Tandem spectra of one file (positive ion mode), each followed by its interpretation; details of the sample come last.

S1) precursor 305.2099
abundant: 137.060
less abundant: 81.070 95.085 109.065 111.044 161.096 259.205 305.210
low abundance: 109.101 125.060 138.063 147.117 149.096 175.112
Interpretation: Composition C19H29O3+; not identified further. Retention 5.1 min.
Peaks:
  81.070 C6H9+
  95.085 C7H11+
  109.065 C7H9O+
  109.101 C8H13+
  111.044 C6H7O2+
  125.060 C7H9O2+
  137.060 C8H9O2+
  147.117 C11H15+
  161.096 C11H13O+
  175.112 C12H15O+
  259.205 C18H27O+
  305.210 C19H29O3+ precursor

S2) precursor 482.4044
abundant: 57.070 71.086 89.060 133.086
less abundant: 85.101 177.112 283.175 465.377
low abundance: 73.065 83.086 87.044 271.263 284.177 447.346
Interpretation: C25H56NO7+; most likely C25H52O7 as [M+NH4]+. No structure assigned. Likely class: Organooxygen compounds. Retention 5.2 min.
Peaks:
  57.070 C4H9+
  71.086 C5H11+
  85.101 C6H13+
  283.175 C12H27O7+
  465.377 C25H53O7+
Ranked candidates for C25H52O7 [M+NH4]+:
  CCCCCCCCCCCCCOCCOCCOCCOCCOCCOCCO, p=0.30
  CC(C)CCCCCCCCCCOCCOCCOCCOCCOCCOCCO, p=0.11
  other, p=0.59

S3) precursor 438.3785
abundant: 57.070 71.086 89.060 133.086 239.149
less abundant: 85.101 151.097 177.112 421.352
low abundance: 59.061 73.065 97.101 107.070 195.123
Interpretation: C23H52NO6+; most likely C23H48O6 as [M+NH4]+. No structure assigned. Likely class: Organooxygen compounds. Retention 5.2 min.
Peaks:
  57.070 C4H9+
  71.086 C5H11+
  85.101 C6H13+
  151.097 C6H15O4+
  239.149 C10H23O6+
  421.352 C23H49O6+
Ranked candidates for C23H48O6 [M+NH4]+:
  2-[2-[2-[2-(2-tridecoxyethoxy)ethoxy]ethoxy]ethoxy]ethanol, CCCCCCCCCCCCCOCCOCCOCCOCCOCCO, p=0.30
  other, p=0.70

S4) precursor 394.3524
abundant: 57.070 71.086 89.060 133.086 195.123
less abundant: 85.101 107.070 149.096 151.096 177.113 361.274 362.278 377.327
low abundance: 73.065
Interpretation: C21H48NO5+; most likely C21H44O5 as [M+NH4]+. No structure assigned. Likely class: Organooxygen compounds. Retention 5.2 min.
Peaks:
  57.070 C4H9+
  71.086 C5H11+
  73.065 C4H9O+
  85.101 C6H13+
  107.070 C4H11O3+
  149.096 C10H13O+
  151.096 C6H15O4+
  195.123 C8H19O5+
  377.327 C21H45O5+
Ranked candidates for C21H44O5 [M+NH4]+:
  2-[2-[2-(2-tridecoxyethoxy)ethoxy]ethoxy]ethanol, CCCCCCCCCCCCCOCCOCCOCCOCCO, p=0.30
  2-[2-[2-[2-(11-methyldodecoxy)ethoxy]ethoxy]ethoxy]ethanol, CC(C)CCCCCCCCCCOCCOCCOCCOCCO, p=0.05
  other, p=0.65

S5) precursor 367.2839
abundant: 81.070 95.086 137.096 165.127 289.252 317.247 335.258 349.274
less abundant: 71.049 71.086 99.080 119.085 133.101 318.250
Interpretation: Composition C22H39O4+; not identified further. Retention 5.3 min.
Peaks:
  71.049 C4H7O+
  71.086 C5H11+
  81.070 C6H9+
  95.086 C7H11+
  99.080 C6H11O+
  119.085 C9H11+
  133.101 C10H13+
  137.096 C9H13O+
  165.127 C11H17O+
  289.252 C20H33O+
  317.247 C21H33O2+
  335.258 C21H35O3+
  349.274 C22H37O3+

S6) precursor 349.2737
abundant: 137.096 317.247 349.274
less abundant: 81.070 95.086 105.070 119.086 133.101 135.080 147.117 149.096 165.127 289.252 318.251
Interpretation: Composition C22H37O3+; not identified further. Co-elutes with S5, which gives this ion as a fragment: possibly formed in the source. Retention 5.3 min.
Peaks:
  81.070 C6H9+
  95.086 C7H11+
  105.070 C8H9+
  119.086 C9H11+
  133.101 C10H13+
  135.080 C9H11O+
  137.096 C9H13O+
  147.117 C11H15+
  149.096 C10H13O+
  165.127 C11H17O+
  289.252 C20H33O+
  317.247 C21H33O2+
  349.274 C22H37O3+ precursor

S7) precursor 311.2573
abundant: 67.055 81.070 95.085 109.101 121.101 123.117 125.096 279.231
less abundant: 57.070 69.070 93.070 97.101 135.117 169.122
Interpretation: Composition C19H35O3+; not identified further. Likely class: Fatty Acyls. Retention 5.3 min.
Peaks:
  57.070 C4H9+
  67.055 C5H7+
  69.070 C5H9+
  81.070 C6H9+
  93.070 C7H9+
  95.085 C7H11+
  97.101 C7H13+
  109.101 C8H13+
  121.101 C9H13+
  123.117 C9H15+
  125.096 C8H13O+
  135.117 C10H15+
  169.122 C10H17O2+
  279.231 C18H31O2+

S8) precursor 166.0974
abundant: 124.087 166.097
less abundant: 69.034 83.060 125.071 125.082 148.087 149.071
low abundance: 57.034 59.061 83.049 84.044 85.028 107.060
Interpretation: Composition C8H12N3O+; not identified further. Retention 5.4 min.
Peaks:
  69.034 C4H5O+
  83.049 C5H7O+
  83.060 C4H7N2+
  84.044 C4H6NO+
  107.060 C6H7N2+
  124.087 C6H10N3+
  125.071 C6H9N2O+
  148.087 C8H10N3+
  149.071 C8H9N2O+
  166.097 C8H12N3O+ precursor

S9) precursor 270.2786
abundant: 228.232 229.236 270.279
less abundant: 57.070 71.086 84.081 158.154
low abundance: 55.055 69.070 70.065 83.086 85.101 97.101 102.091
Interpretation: C17H36NO+; most likely C17H35NO as [M+H]+. No structure assigned. Retention 5.4 min.
Peaks:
  55.055 C4H7+
  57.070 C4H9+
  69.070 C5H9+
  70.065 C4H8N+
  71.086 C5H11+
  83.086 C6H11+
  84.081 C5H10N+
  85.101 C6H13+
  97.101 C7H13+
  102.091 C5H12NO+
  158.154 C9H20NO+
  228.232 C14H30NO+
  270.279 C17H36NO+ precursor

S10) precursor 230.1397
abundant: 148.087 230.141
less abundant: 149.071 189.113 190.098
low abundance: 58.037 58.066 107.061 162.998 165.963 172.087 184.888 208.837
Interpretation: Composition C12H16N5+; not identified further. Retention 5.5 min.
Peaks:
  107.061 C6H7N2+
  148.087 C8H10N3+
  172.087 C10H10N3+
  189.113 C10H13N4+
  230.141 C12H16N5+ precursor

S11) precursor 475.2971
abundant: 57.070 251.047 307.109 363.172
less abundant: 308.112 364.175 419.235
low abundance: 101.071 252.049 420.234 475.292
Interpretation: C28H44O4P+; most likely C28H43O4P as [M+H]+. No structure assigned. Likely class: Organic phosphoric acids and derivatives. Retention 5.5 min.
Peaks:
  57.070 C4H9+
  251.047 C12H12O4P+
  307.109 C16H20O4P+
  363.172 C20H28O4P+
  419.235 C24H36O4P+
  475.292 C28H44O4P+ precursor
Ranked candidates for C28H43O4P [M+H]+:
  bis(2,4-ditert-butylphenyl) hydrogen phosphate, CC(C)(C)c1ccc(OP(=O)(O)Oc2ccc(C(C)(C)C)cc2C(C)(C)C)c(C(C)(C)C)c1, p=0.30
  bis(2,6-ditert-butylphenyl) hydrogen phosphate, CC(C)(C)c1cccc(C(C)(C)C)c1OP(=O)(O)Oc1c(C(C)(C)C)cccc1C(C)(C)C, p=0.07
  CC(C)(C)CC(C)(C)c1ccc(OP(=O)(O)Oc2ccc(C(C)(C)CC(C)(C)C)cc2)cc1, p=0.04
  bis(3,5-ditert-butylphenyl) hydrogen phosphate, CC(C)(C)c1cc(OP(=O)(O)Oc2cc(C(C)(C)C)cc(C(C)(C)C)c2)cc(C(C)(C)C)c1, p=0.03
  other, p=0.56

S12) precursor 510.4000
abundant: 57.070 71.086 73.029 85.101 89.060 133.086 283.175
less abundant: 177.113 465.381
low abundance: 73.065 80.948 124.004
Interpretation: C26H56NO8+; most likely C26H52O8 as [M+NH4]+. No structure assigned. Likely class: Carboxylic acids and derivatives. Retention 5.5 min.
Peaks:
  57.070 C4H9+
  71.086 C5H11+
  73.029 C3H5O2+
  85.101 C6H13+
  89.060 C4H9O2+
  133.086 C6H13O3+
  177.113 C8H17O4+
  283.175 C12H27O7+
Ranked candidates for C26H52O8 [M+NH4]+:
  CCCCCCCCCCCCCOCCOCCOCCOCCOCCOCCOC=O (in silico), p=0.05
  CCCCCCCCCCCCCC(=O)OCCOCCOCCOCCOCCOCCO, p=0.05
  other, p=0.90

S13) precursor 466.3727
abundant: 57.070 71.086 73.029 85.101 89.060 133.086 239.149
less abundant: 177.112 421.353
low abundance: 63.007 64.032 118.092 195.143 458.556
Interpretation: C24H52NO7+; most likely C24H48O7 as [M+NH4]+. No structure assigned. Likely class: Carboxylic acids and derivatives. Retention 5.5 min.
Peaks:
  57.070 C4H9+
  71.086 C5H11+
  73.029 C3H5O2+
  85.101 C6H13+
  239.149 C10H23O6+
  421.353 C23H49O6+
Ranked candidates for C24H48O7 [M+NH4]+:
  CCCCCCCCCCCCCC(=O)OCCOCCOCCOCCOCCO, p=0.07
  CCCCCCCCCCCCCOCCOCCOCCOCCOCCOC=O (in silico), p=0.07
  CCCCCCCCCCCCOCCOCCOCCOCCOCCOC(C)=O, p=0.04
  other, p=0.82

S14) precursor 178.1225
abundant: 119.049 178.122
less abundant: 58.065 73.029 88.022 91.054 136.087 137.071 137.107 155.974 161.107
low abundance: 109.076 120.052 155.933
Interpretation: Composition C11H16NO+; not identified further. Retention 5.5 min.
Peaks:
  58.065 C3H8N+
  91.054 C7H7+
  119.049 C8H7O+
  178.122 C11H16NO+ precursor
Ranked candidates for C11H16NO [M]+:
  trimethyl(phenacyl)azanium, C[N+](C)(C)CC(=O)c1ccccc1, p=0.40
  (2-formylphenyl)methyl-trimethylazanium, C[N+](C)(C)Cc1ccccc1C=O, p=0.14
  (3-formylphenyl)methyl-trimethylazanium, C[N+](C)(C)Cc1cccc(C=O)c1, p=0.10
  (4-formylphenyl)methyl-trimethylazanium, C[N+](C)(C)Cc1ccc(C=O)cc1, p=0.03
  other, p=0.33

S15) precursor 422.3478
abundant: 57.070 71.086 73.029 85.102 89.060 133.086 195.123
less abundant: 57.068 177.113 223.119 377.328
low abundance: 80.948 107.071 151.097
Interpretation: C22H48NO6+; most likely C22H44O6 as [M+NH4]+. No structure assigned. Likely class: Carboxylic acids and derivatives. Retention 5.6 min.
Peaks:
  57.070 C4H9+
  71.086 C5H11+
  73.029 C3H5O2+
  85.102 C6H13+
  107.071 C4H11O3+
  151.097 C6H15O4+
  195.123 C8H19O5+
Ranked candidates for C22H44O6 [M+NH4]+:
  CCCCCCCCCCCCCOCCOCCOCCOCCOC=O (in silico), p=0.20
  other, p=0.80

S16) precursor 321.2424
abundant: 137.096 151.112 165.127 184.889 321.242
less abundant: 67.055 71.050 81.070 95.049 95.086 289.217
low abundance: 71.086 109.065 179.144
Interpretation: Composition C20H33O3+; not identified further. Retention 5.6 min.
Peaks:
  67.055 C5H7+
  71.050 C4H7O+
  71.086 C5H11+
  81.070 C6H9+
  95.049 C6H7O+
  95.086 C7H11+
  109.065 C7H9O+
  137.096 C9H13O+
  151.112 C10H15O+
  165.127 C11H17O+
  179.144 C12H19O+
  289.217 C19H29O2+
  321.242 C20H33O3+ precursor

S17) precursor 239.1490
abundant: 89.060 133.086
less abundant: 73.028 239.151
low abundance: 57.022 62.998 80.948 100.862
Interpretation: [M+H]+ of C10H22O6: pentaethylene glycol, OCCOCCOCCOCCOCCO. Likely class: Organooxygen compounds. Retention 5.6 min.
Peaks:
  73.028 C3H5O2+
  89.060 C4H9O2+ (*CCOCCO)
  133.086 C6H13O3+ (*CCOCCOCCO)
  239.151 C10H23O6+ precursor
Ranked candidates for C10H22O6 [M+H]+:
  pentaethylene glycol, OCCOCCOCCOCCOCCO, p=0.90
  other, p=0.10

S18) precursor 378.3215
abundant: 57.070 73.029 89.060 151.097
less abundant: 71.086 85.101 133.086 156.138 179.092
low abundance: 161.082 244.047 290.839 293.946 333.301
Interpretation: C20H44NO5+; most likely C20H40O5 as [M+NH4]+. No structure assigned. Retention 5.6 min.
Peaks:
  57.070 C4H9+
  71.086 C5H11+
  73.029 C3H5O2+
  85.101 C6H13+
  151.097 C6H15O4+
  156.138 C9H18NO+
  179.092 C7H15O5+
Ranked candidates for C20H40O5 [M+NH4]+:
  CCCCCCCCCCCCCOCCOCCOCCOC=O (in silico), p=0.17
  other, p=0.83

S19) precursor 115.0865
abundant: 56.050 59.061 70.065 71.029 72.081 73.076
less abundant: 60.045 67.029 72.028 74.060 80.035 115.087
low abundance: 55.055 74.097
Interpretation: C5H11N2O+; most likely C5H10N2O as [M+H]+. No structure assigned. Retention 5.7 min.
Peaks:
  55.055 C4H7+
  56.050 C3H6N+
  59.061 C2H7N2+
  60.045 C2H6NO+
  67.029 C3H3N2+
  70.065 C4H8N+
  72.081 C4H10N+
  73.076 C3H9N2+
  74.060 C3H8NO+
  115.087 C5H11N2O+ precursor
Ranked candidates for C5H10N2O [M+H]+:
  N-(1-aminopropylidene)acetamide, CCC(N)=NC(C)=O, p=0.06
  N-ethanimidoyl-N-methylacetamide, CC(=N)N(C)C(C)=O, p=0.05
  other, p=0.89

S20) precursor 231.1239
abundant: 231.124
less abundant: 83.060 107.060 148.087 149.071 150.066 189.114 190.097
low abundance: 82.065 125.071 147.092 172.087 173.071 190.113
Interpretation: Composition C12H15N4O+; not identified further. Retention 5.7 min.
Peaks:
  82.065 C5H8N+
  83.060 C4H7N2+
  107.060 C6H7N2+
  125.071 C6H9N2O+
  147.092 C9H11N2+
  148.087 C8H10N3+
  149.071 C8H9N2O+
  150.066 C7H8N3O+
  172.087 C10H10N3+
  173.071 C10H9N2O+
  189.114 C10H13N4+
  190.097 C10H12N3O+
  231.124 C12H15N4O+ precursor

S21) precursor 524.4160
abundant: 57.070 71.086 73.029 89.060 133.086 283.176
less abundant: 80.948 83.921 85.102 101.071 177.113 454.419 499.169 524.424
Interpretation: C27H58NO8+; most likely C27H54O8 as [M+NH4]+. No structure assigned. Likely class: Carboxylic acids and derivatives. Retention 5.7 min.
Peaks:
  57.070 C4H9+
  71.086 C5H11+
  73.029 C3H5O2+
  85.102 C6H13+
  283.176 C12H27O7+
Ranked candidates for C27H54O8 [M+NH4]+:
  CCCCCCCCCCCCCCOCCOCCOCCOCCOCCOCCOC=O (in silico), p=0.14
  other, p=0.86

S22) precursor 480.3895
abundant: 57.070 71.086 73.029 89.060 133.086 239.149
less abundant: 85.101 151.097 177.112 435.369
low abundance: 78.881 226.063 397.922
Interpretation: C25H54NO7+; most likely C25H50O7 as [M+NH4]+. No structure assigned. Likely class: Carboxylic acids and derivatives. Retention 5.7 min.
Peaks:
  57.070 C4H9+
  71.086 C5H11+
  73.029 C3H5O2+
  85.101 C6H13+
  151.097 C6H15O4+
  239.149 C10H23O6+
  435.369 C24H51O6+
Ranked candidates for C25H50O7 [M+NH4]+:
  CCCCCCCCCCCCCCOCCOCCOCCOCCOCCOC=O (in silico), p=0.11
  CCCCCCCCCCCCCOCCOCCOCCOCCOCCOC(C)=O, p=0.05
  other, p=0.84

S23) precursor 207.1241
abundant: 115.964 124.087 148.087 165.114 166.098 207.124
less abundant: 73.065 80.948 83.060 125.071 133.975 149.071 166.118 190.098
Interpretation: Composition C10H15N4O+; not identified further. Retention 5.8 min.
Peaks:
  73.065 C4H9O+
  83.060 C4H7N2+
  124.087 C6H10N3+
  125.071 C6H9N2O+
  148.087 C8H10N3+
  149.071 C8H9N2O+
  165.114 C8H13N4+
  166.098 C8H12N3O+
  190.098 C10H12N3O+
  207.124 C10H15N4O+ precursor

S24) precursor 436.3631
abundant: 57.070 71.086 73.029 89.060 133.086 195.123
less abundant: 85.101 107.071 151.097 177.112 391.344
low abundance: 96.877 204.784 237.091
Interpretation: C23H50NO6+; most likely C23H46O6 as [M+NH4]+. No structure assigned. Likely class: Carboxylic acids and derivatives. Retention 5.8 min.
Peaks:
  57.070 C4H9+
  71.086 C5H11+
  73.029 C3H5O2+
  85.101 C6H13+
  107.071 C4H11O3+
  151.097 C6H15O4+
  195.123 C8H19O5+
  391.344 C22H47O5+
Ranked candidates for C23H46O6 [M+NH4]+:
  CCCCCCCCCCCCCCOCCOCCOCCOCCOC=O (in silico), p=0.21
  other, p=0.79

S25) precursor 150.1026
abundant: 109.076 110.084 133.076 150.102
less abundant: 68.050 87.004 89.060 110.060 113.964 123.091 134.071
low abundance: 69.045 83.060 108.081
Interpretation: Composition C8H12N3+; not identified further. Retention 5.8 min.
Peaks:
  68.050 C4H6N+
  69.045 C3H5N2+
  83.060 C4H7N2+
  108.081 C7H10N+
  109.076 C6H9N2+
  123.091 C7H11N2+
  133.076 C8H9N2+
  134.071 C7H8N3+
  150.102 C8H12N3+ precursor

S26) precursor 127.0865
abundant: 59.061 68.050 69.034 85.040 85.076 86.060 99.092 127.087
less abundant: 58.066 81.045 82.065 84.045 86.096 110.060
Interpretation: Composition C6H11N2O+; not identified further. Retention 5.8 min.
Peaks:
  58.066 C3H8N+
  59.061 C2H7N2+
  68.050 C4H6N+
  69.034 C4H5O+
  81.045 C4H5N2+
  82.065 C5H8N+
  84.045 C4H6NO+
  85.040 C3H5N2O+
  85.076 C4H9N2+
  86.060 C4H8NO+
  99.092 C5H11N2+
  110.060 C6H8NO+
  127.087 C6H11N2O+ precursor

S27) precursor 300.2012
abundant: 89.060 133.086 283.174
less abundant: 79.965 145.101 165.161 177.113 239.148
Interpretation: [M+NH4]+ of C12H26O7: Hexaethylene glycol, OCCOCCOCCOCCOCCOCCO. Likely class: Organooxygen compounds. Retention 5.9 min.
Peaks:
  89.060 C4H9O2+ (*CCOCCO)
  133.086 C6H13O3+ (*CCOCCOCCO)
  145.101 C11H13+
  239.148 C10H23O6+ (*OCCOCCOCCOCCOCCO)
  283.174 C12H27O7+
Ranked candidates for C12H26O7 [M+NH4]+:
  Hexaethylene glycol, OCCOCCOCCOCCOCCOCCO, p=0.94
  other, p=0.06

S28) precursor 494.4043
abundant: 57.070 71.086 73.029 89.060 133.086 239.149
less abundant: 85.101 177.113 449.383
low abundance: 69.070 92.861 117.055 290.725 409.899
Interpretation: C26H56NO7+; most likely C26H52O7 as [M+NH4]+. No structure assigned. Likely class: Carboxylic acids and derivatives. Retention 5.9 min.
Peaks:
  57.070 C4H9+
  71.086 C5H11+
  73.029 C3H5O2+
  85.101 C6H13+
  117.055 C5H9O3+
  239.149 C10H23O6+
  449.383 C25H53O6+
Ranked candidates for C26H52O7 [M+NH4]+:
  CCCCCCCCCCCCCCCOCCOCCOCCOCCOCCOC=O (in silico), p=0.09
  CCCCCCCCCCCCCCCC(=O)OCCOCCOCCOCCOCCO, p=0.05
  other, p=0.86

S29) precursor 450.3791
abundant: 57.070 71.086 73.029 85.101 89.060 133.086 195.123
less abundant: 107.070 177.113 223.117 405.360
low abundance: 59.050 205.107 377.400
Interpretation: C24H52NO6+; most likely C24H48O6 as [M+NH4]+. No structure assigned. Likely class: Carboxylic acids and derivatives. Retention 5.9 min.
Peaks:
  57.070 C4H9+
  59.050 C3H7O+
  71.086 C5H11+
  73.029 C3H5O2+
  85.101 C6H13+
  107.070 C4H11O3+
  195.123 C8H19O5+
  205.107 C9H17O5+
  223.117 C9H19O6+
Ranked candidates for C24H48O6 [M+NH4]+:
  CCCCCCCCCCCCCCCOCCOCCOCCOCCOC=O (in silico), p=0.20
  other, p=0.80

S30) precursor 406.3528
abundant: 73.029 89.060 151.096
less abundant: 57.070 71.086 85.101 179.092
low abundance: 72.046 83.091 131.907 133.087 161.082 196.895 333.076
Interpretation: C22H48NO5+; most likely C22H44O5 as [M+NH4]+. No structure assigned. Retention 5.9 min.
Peaks:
  57.070 C4H9+
  71.086 C5H11+
  73.029 C3H5O2+
  85.101 C6H13+
  151.096 C6H15O4+
  161.082 C7H13O4+
  179.092 C7H15O5+
Ranked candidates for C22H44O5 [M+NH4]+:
  CCCCCCCCCCCCCCCOCCOCCOCCOC=O (in silico), p=0.16
  other, p=0.84

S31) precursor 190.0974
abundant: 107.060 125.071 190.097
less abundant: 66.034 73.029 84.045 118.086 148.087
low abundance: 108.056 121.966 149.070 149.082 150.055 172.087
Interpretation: Composition C10H12N3O+; not identified further. Retention 6.0 min.
Peaks:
  66.034 C4H4N+
  84.045 C4H6NO+
  107.060 C6H7N2+
  108.056 C5H6N3+
  125.071 C6H9N2O+
  148.087 C8H10N3+
  149.070 C8H9N2O+
  172.087 C10H10N3+
  190.097 C10H12N3O+ precursor

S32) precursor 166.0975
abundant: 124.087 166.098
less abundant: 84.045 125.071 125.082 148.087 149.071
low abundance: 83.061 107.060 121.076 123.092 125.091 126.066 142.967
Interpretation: Composition C8H12N3O+; not identified further. Retention 6.1 min.
Peaks:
  83.061 C4H7N2+
  84.045 C4H6NO+
  124.087 C6H10N3+
  125.071 C6H9N2O+
  148.087 C8H10N3+
  149.071 C8H9N2O+
  166.098 C8H12N3O+ precursor

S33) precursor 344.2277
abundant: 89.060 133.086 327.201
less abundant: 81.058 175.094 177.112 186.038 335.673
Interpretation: [M+NH4]+ of C14H30O8: heptaethylene glycol, OCCOCCOCCOCCOCCOCCOCCO. Likely class: Organooxygen compounds. Retention 6.1 min.
Peaks:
  89.060 C4H9O2+ (*CCOCCO)
  133.086 C6H13O3+ (*CCOCCOCCO)
  177.112 C8H17O4+ (*CCOCCOCCOCCO)
  327.201 C14H31O8+
Ranked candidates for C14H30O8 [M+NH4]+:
  heptaethylene glycol, OCCOCCOCCOCCOCCOCCOCCO, p=0.94
  other, p=0.06

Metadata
Source given for the study: environmental samples
Instrument: Q Exactive
Preparation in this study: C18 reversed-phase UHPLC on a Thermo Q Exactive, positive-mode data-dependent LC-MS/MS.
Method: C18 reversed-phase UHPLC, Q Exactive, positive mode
Dataset: EMP 500 Metabolomics
Keywords: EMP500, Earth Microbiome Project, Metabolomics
